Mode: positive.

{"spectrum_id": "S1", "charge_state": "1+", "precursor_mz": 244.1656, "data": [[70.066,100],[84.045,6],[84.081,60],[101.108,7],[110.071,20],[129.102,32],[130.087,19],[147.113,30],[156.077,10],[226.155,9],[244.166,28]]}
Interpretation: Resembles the [M+H]+ spectrum of Lysyl-Isoleucine (CCC(C)C(NC(=O)C(N)CCCCN)C(=O)O, m/z 260.1969); the precursor differs by -CH4. Likely C11H21N3O3, observed as [M+H]+. Treat the relationship as a lead only. Retention 0.2 min.
Peaks:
244.166 C11H22N3O3+ (precursor)
226.155 C11H20N3O2+ (loss of H2O)
147.113 C6H15N2O2+ (loss of C5H7NO)
130.087 C6H12NO2+
129.102 C6H13N2O+
101.108 C5H13N2+
84.081 C5H10N+
84.045 C4H6NO+
70.066 C4H8N+

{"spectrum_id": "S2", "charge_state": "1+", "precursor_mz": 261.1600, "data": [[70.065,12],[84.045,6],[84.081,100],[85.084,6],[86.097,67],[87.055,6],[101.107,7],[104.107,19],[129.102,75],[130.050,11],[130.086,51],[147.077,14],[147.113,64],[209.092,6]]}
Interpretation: Level 4: C12H21FN2O3 | [M+H]+. Retention 0.2 min.
Peaks:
147.113 C6H15N2O2+
147.077 C5H11N2O3+
130.086 C6H12NO2+
130.050 C5H8NO3+
129.102 C6H13N2O+
104.107 C5H14NO+
101.107 C5H13N2+
87.055 C3H7N2O+
86.097 C5H12N+
84.081 C5H10N+
84.045 C4H6NO+
70.065 C4H8N+

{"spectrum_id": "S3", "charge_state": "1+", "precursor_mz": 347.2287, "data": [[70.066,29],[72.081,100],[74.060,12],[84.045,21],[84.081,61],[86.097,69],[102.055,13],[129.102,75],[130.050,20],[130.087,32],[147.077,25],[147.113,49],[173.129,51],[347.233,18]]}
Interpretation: Likely formula C15H30N4O5 ([M+H]+, ion C15H31N4O5+). Estimated probability 0.97. Retention 0.3 min.
Peaks:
347.233 C15H31N4O5+ (precursor)
173.129 C8H17N2O2+
147.113 C6H15N2O2+
147.077 C5H11N2O3+
130.087 C6H12NO2+
130.050 C5H8NO3+
129.102 C6H13N2O+
102.055 C4H8NO2+
86.097 C5H12N+
84.081 C5H10N+
84.045 C4H6NO+
74.060 C3H8NO+
72.081 C4H10N+
70.066 C4H8N+

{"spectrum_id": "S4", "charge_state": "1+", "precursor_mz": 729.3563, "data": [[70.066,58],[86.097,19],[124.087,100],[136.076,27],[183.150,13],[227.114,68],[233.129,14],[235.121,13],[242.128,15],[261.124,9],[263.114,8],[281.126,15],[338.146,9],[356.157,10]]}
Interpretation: Ion formula C34H49N8O10+; adduct and structure open. Estimated probability 0.93. Retention 0.4 min.
Peaks:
281.126 C13H13N8+
261.124 C14H17N2O3+
242.128 C14H16N3O+
235.121 C13H17NO3+•
233.129 C13H17N2O2+
227.114 C9H15N4O3+
183.150 C10H19N2O+
136.076 C8H10NO+
124.087 C6H10N3+
86.097 C5H12N+
70.066 C4H8N+

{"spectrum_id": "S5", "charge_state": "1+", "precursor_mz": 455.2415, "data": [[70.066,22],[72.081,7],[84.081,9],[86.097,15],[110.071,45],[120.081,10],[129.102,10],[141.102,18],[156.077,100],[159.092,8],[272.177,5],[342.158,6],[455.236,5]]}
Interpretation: Likely formula C23H30N6O4 ([M+H]+, ion C23H31N6O4+). Estimated probability 0.99. Retention 0.5 min.
Peaks:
455.236 C23H31N6O4+ (precursor)
272.177 C16H22N3O+
159.092 C10H11N2+
156.077 C6H10N3O2+
141.102 C7H13N2O+
129.102 C6H13N2O+
120.081 C8H10N+
110.071 C5H8N3+
86.097 C5H12N+
84.081 C5H10N+
72.081 C4H10N+
70.066 C4H8N+
Possible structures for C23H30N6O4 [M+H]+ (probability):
CCC(C)C(N)C(=O)NC(Cc1c[nH]c2ccccc12)C(=O)NC(Cc1cnc[nH]1)C(=O)O: 49%
CC(C)CC(N)C(=O)NC(Cc1c[nH]c2ccccc12)C(=O)NC(Cc1cnc[nH]1)C(=O)O: 10%
other: 41%

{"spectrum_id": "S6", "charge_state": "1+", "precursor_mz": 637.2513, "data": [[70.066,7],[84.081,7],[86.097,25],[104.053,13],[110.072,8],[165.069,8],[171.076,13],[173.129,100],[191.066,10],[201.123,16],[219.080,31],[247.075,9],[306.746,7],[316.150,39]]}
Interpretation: Likely formula C24H40N6O12S ([M+H]+, ion C24H41N6O12S+). Likely class: Carboxylic acids and derivatives. Estimated probability 0.93. Retention 2.0 min.
Peaks:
316.150 C13H22N3O6+
201.123 C9H17N2O3+
191.066 C6H11N2O5+
173.129 C8H17N2O2+
171.076 C7H11N2O3+
110.072 C5H8N3+
104.053 C4H10NS+
86.097 C5H12N+
84.081 C5H10N+
70.066 C4H8N+
Possible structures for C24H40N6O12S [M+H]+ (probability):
CSCCC(NC(=O)C(CC(=O)O)NC(=O)C(CC(C)C)NC(=O)C(N)CO)C(=O)NC(CC(=O)O)C(=O)NCC(=O)O (in silico): 19%
other: 81%

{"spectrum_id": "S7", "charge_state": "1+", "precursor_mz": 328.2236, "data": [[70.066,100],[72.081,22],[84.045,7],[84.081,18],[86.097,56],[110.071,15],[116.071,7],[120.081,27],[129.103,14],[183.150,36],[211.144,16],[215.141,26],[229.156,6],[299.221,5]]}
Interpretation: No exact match. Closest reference: diprotin A, CCC(C)C(N)C(=O)N1CCCC1C(=O)NC(C(=O)O)C(C)CC ([M+H]+ 342.2387), shifted by -14.0157 (-CH2). So [M+H]+ of C16H29N3O4. The formula is firmer than the structure. Retention 2.0 min.
Peaks:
211.144 C11H19N2O2+
183.150 C10H19N2O+
129.103 C6H13N2O+
116.071 C5H10NO2+
86.097 C5H12N+
84.081 C5H10N+
84.045 C4H6NO+
72.081 C4H10N+
70.066 C4H8N+

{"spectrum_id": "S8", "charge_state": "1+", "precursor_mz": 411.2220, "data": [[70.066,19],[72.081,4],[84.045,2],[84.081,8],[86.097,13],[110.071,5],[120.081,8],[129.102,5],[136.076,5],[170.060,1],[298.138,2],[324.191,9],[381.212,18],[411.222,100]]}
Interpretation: Ion formula C19H31N4O6+; adduct and structure open. Possibly formed in the source. Estimated probability 0.96. Retention 2.0 min.
Peaks:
411.222 C19H31N4O6+ (precursor)
381.212 C18H29N4O5+ (loss of CH2O)
324.191 C16H26N3O4+ (loss of C3H5NO2)
170.060 C11H8NO+
136.076 C8H10NO+
129.102 C6H13N2O+
120.081 C8H10N+
110.071 C5H8N3+
86.097 C5H12N+
84.081 C5H10N+
84.045 C4H6NO+
72.081 C4H10N+
70.066 C4H8N+

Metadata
Source: Mus musculus
Acquired on: Q Exactive
Run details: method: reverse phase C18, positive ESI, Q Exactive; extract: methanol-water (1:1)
Project: ABX 3D Mouse Plates 1-16
Accession: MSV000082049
